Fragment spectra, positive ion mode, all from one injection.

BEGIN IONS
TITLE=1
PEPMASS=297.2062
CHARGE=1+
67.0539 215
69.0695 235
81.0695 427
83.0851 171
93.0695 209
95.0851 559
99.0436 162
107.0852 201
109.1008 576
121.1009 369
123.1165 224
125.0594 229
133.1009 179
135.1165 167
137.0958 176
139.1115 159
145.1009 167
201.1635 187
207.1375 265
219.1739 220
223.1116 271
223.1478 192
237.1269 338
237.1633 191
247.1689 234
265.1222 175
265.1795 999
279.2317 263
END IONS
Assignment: Composition C17H29O4+; not identified further. (p = 0.98). Elutes at 599 s.
Annotated peaks: 265.1795: C16H25O3+; 247.1689: C16H23O2+; 219.1739: C15H23O+; 207.1375: C13H19O2+; 201.1635: C15H21+; 145.1009: C11H13+; 139.1115: C9H15O+; 137.0958: C9H13O+; 135.1165: C10H15+; 133.1009: C10H13+; 125.0594: C7H9O2+; 123.1165: C9H15+; 121.1009: C9H13+; 109.1008: C8H13+; 107.0852: C8H11+; 99.0436: C5H7O2+; 95.0851: C7H11+; 93.0695: C7H9+; 83.0851: C6H11+; 81.0695: C6H9+; 69.0695: C5H9+; 67.0539: C5H7+

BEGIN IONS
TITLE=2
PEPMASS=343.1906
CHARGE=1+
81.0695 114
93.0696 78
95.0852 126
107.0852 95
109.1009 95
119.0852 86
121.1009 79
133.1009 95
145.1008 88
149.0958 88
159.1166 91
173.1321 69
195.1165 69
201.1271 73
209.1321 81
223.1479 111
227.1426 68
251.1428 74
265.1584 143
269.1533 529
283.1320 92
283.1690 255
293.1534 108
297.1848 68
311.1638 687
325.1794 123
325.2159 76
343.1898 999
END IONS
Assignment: Composition C21H27O4+; not identified further. (p = 1.00). Elutes at 602 s.
Annotated peaks: 343.1898: C21H27O4+ (precursor); 325.1794: C21H25O3+; 311.1638: C20H23O3+; 297.1848: C20H25O2+; 293.1534: C20H21O2+; 283.1690: C19H23O2+; 283.1320: C18H19O3+; 269.1533: C18H21O2+; 265.1584: C19H21O+; 251.1428: C18H19O+; 227.1426: C16H19O+; 223.1479: C17H19+; 209.1321: C16H17+; 201.1271: C14H17O+; 195.1165: C15H15+; 173.1321: C13H17+; 159.1166: C12H15+; 149.0958: C10H13O+; 145.1008: C11H13+; 133.1009: C10H13+; 121.1009: C9H13+; 119.0852: C9H11+; 109.1009: C8H13+; 107.0852: C8H11+; 95.0852: C7H11+; 93.0696: C7H9+; 81.0695: C6H9+

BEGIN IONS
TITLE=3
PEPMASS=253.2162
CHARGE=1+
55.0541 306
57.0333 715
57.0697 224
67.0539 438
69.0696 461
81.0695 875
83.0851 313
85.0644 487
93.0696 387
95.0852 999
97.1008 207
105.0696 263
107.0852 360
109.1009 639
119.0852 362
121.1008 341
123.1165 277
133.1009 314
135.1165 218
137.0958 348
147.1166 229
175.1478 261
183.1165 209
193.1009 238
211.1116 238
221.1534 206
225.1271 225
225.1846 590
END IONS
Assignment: Composition C16H29O2+; not identified further. (p = 1.00). Elutes at 603 s.
Annotated peaks: 225.1846: C14H25O2+; 175.1478: C13H19+; 137.0958: C9H13O+; 135.1165: C10H15+; 133.1009: C10H13+; 123.1165: C9H15+; 121.1008: C9H13+; 119.0852: C9H11+; 109.1009: C8H13+; 107.0852: C8H11+; 105.0696: C8H9+; 97.1008: C7H13+; 95.0852: C7H11+; 93.0696: C7H9+; 85.0644: C5H9O+; 83.0851: C6H11+; 81.0695: C6H9+; 69.0696: C5H9+; 67.0539: C5H7+; 57.0697: C4H9+; 57.0333: C3H5O+; 55.0541: C4H7+

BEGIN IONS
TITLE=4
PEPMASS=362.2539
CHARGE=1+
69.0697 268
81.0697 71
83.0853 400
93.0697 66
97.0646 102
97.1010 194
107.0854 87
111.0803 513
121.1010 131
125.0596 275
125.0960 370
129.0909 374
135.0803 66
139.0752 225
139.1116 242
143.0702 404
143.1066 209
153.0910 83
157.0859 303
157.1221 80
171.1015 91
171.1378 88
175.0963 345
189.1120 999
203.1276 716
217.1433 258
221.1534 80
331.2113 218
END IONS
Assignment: Composition C18H36NO6+; not identified further. Likely class: Fatty Acyls. (p = 0.99). Elutes at 605 s.
Annotated peaks: 331.2113: C17H31O6+; 217.1433: C11H21O4+; 203.1276: C10H19O4+; 189.1120: C9H17O4+; 175.0963: C8H15O4+; 171.1378: C10H19O2+; 171.1015: C9H15O3+; 157.1221: C9H17O2+; 157.0859: C8H13O3+; 153.0910: C9H13O2+; 143.1066: C8H15O2+; 143.0702: C7H11O3+; 139.1116: C9H15O+; 139.0752: C8H11O2+; 135.0803: C9H11O+; 129.0909: C7H13O2+; 125.0960: C8H13O+; 125.0596: C7H9O2+; 121.1010: C9H13+; 111.0803: C7H11O+; 107.0854: C8H11+; 97.1010: C7H13+; 97.0646: C6H9O+; 93.0697: C7H9+; 83.0853: C6H11+; 81.0697: C6H9+; 69.0697: C5H9+

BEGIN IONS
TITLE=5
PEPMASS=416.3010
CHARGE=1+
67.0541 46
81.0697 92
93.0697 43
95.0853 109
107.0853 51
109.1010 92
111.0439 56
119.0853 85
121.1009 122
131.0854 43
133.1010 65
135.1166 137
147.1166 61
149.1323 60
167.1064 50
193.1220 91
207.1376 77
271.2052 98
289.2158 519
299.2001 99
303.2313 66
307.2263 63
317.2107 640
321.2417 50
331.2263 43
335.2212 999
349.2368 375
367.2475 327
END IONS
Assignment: Likely formula C22H38O6 ([M+NH4]+, ion C22H42NO6+). (p = 0.99). Elutes at 606 s.
Annotated peaks: 367.2475: C21H35O5+; 349.2368: C21H33O4+; 335.2212: C20H31O4+; 331.2263: C21H31O3+; 321.2417: C20H33O3+; 317.2107: C20H29O3+; 307.2263: C19H31O3+; 303.2313: C20H31O2+; 299.2001: C20H27O2+; 289.2158: C19H29O2+; 271.2052: C19H27O+; 207.1376: C13H19O2+; 193.1220: C12H17O2+; 167.1064: C10H15O2+; 149.1323: C11H17+; 147.1166: C11H15+; 135.1166: C10H15+; 133.1010: C10H13+; 131.0854: C10H11+; 121.1009: C9H13+; 119.0853: C9H11+; 111.0439: C6H7O2+; 109.1010: C8H13+; 107.0853: C8H11+; 95.0853: C7H11+; 93.0697: C7H9+; 81.0697: C6H9+; 67.0541: C5H7+

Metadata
Acquired on: Orbitrap Fusion Lumos
Material: algal extract mixed with marine dissolved organic matter
Method: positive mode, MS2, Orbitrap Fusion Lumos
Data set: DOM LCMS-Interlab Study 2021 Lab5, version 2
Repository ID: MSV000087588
